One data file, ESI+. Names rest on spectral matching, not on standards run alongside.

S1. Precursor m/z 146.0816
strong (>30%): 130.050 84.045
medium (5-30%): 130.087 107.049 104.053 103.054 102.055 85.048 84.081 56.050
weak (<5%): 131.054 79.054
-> The ion is C6H12NO3+. tR 0.6 min.
Fragment ions: 130.050 C5H8NO3+ loss of CH4 | 102.055 C4H8NO2+ loss of C2H4O | 84.081 C5H10N+ loss of CH2O3 | 84.045 C4H6NO+ loss of C2H6O2 | 56.050 C3H6N+ loss of C3H6O3

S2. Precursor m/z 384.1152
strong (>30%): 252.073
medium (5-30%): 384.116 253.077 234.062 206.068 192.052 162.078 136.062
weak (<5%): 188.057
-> [M+H]+, C14H17N5O8, O=C(O)CC(Nc1ncnc2c1ncn2C1OC(CO)C(O)C1O)C(=O)O, S-N6-succinyladenosine [level 2]. Compound class: Nucleosides, nucleotides, and analogues / Purine nucleosides. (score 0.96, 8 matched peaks). tR 0.7 min.
Fragment ions: 384.116 C14H18N5O8+ precursor | 252.073 C9H10N5O4+ loss of C5H8O4 | 206.068 C8H8N5O2+ loss of C6H10O6 | 192.052 C7H6N5O2+ loss of C7H12O6 | 188.057 C8H6N5O+ loss of C6H12O7 | 162.078 C7H8N5+ | 136.062 C5H6N5+ protonated adenine

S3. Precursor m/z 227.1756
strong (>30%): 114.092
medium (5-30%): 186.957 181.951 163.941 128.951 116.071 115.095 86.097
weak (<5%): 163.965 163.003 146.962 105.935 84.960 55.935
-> The ion is C12H23N2O2+. Likely class: Carboxylic acids and derivatives. tR 1.0 min.
Fragment ions: 116.071 C5H10NO2+ loss of C7H13N | 114.092 C6H12NO+ loss of C6H11NO | 86.097 C5H12N+ loss of C7H11NO2

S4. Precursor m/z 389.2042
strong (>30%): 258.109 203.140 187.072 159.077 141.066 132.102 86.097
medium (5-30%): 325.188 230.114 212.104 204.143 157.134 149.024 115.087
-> Ion C16H29N4O7+, likely [M+H]+ of C16H28N4O7; structure open. tR 1.2 min.
Fragment ions: 325.188 C15H25N4O4+ loss of CH2O2 + H2O | 258.109 C10H16N3O5+ loss of C6H13NO2 | 230.114 C9H16N3O4+ loss of C7H13NO3 | 212.104 C9H14N3O3+ loss of C7H15NO4 | 203.140 C9H19N2O3+ loss of C7H10N2O4 | 187.072 C7H11N2O4+ | 159.077 C6H11N2O3+ | 157.134 C8H17N2O+ | 149.024 C8H5O3+ | 141.066 C6H9N2O2+ | 132.102 C6H14NO2+ | 115.087 C5H11N2O+ | 86.097 C5H12N+

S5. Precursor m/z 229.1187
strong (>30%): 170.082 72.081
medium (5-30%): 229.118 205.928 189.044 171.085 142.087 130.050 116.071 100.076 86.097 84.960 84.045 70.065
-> The ion is C10H17N2O4+. tR 1.2 min.
Fragment ions: 229.118 C10H17N2O4+ precursor | 170.082 C8H12NO3+ loss of C2H5NO | 142.087 C7H12NO2+ loss of C3H5NO2 | 130.050 C5H8NO3+ loss of C5H9NO | 116.071 C5H10NO2+ loss of C5H7NO2 | 100.076 C5H10NO+ loss of C5H7NO3 | 86.097 C5H12N+ loss of C5H5NO4 | 84.045 C4H6NO+ loss of C6H11NO3 | 72.081 C4H10N+ loss of C6H7NO4 | 70.065 C4H8N+ loss of C6H9NO4
Possible structures for C10H16N2O4 [M+H]+ (probability): CC(=O)C=C(C)NC(CCC(N)=O)C(=O)O (in silico) 0.11 | none of these 0.89

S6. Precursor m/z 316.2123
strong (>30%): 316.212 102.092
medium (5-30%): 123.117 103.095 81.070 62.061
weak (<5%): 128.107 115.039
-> Ion C16H30NO5+, likely [M+H]+ of C16H29NO5; structure open. Likely class: Fatty Acyls. tR 1.7 min.
Fragment ions: 316.212 C16H30NO5+ precursor | 123.117 C9H15+ loss of C7H15NO5 | 102.092 C5H12NO+ | 81.070 C6H9+ | 62.061 C2H8NO+
Possible structures for C16H29NO5 [M+H]+ (probability): COC(=O)CCC(=O)OCCN1C(C)(C)CC(O)CC1(C)C 0.11 | CC1(C)CC(OC(=O)CCCC(=O)O)CC(C)(C)N1CCO (in silico) 0.03 | COC(=O)CCC(=O)OC1CC(C)(C)N(CCO)C(C)(C)C1 (in silico) 0.03 | none of these 0.83

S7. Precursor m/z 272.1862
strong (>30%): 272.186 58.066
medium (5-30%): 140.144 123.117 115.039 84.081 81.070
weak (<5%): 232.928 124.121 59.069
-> Ion C14H26NO4+, likely [M+H]+ of C14H25NO4; structure open. Likely class: Fatty Acyls. tR 1.8 min.
Fragment ions: 272.186 C14H26NO4+ precursor | 140.144 C9H18N+ loss of C5H8O4 | 123.117 C9H15+ loss of C5H11NO4 | 115.039 C5H7O3+ loss of C9H19NO | 84.081 C5H10N+ loss of C9H16O4 | 81.070 C6H9+ loss of C8H17NO4 | 58.066 C3H8N+
Possible structures for C14H25NO4 [M+H]+ (probability): COC(=O)CCC(=O)OC1CC(C)(C)NC(C)(C)C1 0.25 | CC1(C)CC(OC(=O)CCCC(=O)O)CC(C)(C)N1 0.23 | CC(CC(=O)OC1CC(C)(C)NC(C)(C)C1)C(=O)O 0.04 | none of these 0.48

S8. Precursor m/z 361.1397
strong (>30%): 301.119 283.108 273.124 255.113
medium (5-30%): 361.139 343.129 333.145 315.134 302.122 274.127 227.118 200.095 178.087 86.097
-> Ion C18H21N2O6+, likely [M+H]+ of C18H20N2O6; structure open. tR 2.4 min.
Fragment ions: 361.139 C18H21N2O6+ precursor | 343.129 C18H19N2O5+ loss of H2O | 333.145 C17H21N2O5+ loss of CO | 315.134 C17H19N2O4+ loss of CH2O2 | 301.119 C16H17N2O4+ loss of C2H4O2 | 283.108 C16H15N2O3+ loss of C2H6O3 | 273.124 C15H17N2O3+ loss of C3H4O3 | 255.113 C15H15N2O2+ loss of C3H6O4 | 227.118 C14H15N2O+ loss of C4H6O5 | 178.087 C10H12NO2+ loss of C8H9NO4 | 86.097 C5H12N+
Possible structures for C18H20N2O6 [M+H]+ (probability): CC1=C(CCC(=O)O)C(=Cc2[nH]c(C=O)c(C)c2CCC(=O)O)NC1=O (in silico) 0.09 | Cc1c(-c2[nH]c(C=O)c(CCC(=O)O)c2C)[nH]c(C=O)c1CCC(=O)O (in silico) 0.03 | Cc1c(C=O)[nH]c(-c2[nH]c(C=O)c(C)c2CCC(=O)O)c1CCC(=O)O (in silico) 0.03 | none of these 0.85

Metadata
Organism: Mus musculus
Instrument: Q Exactive
Study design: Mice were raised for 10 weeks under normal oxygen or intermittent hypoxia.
Material: aorta
Study: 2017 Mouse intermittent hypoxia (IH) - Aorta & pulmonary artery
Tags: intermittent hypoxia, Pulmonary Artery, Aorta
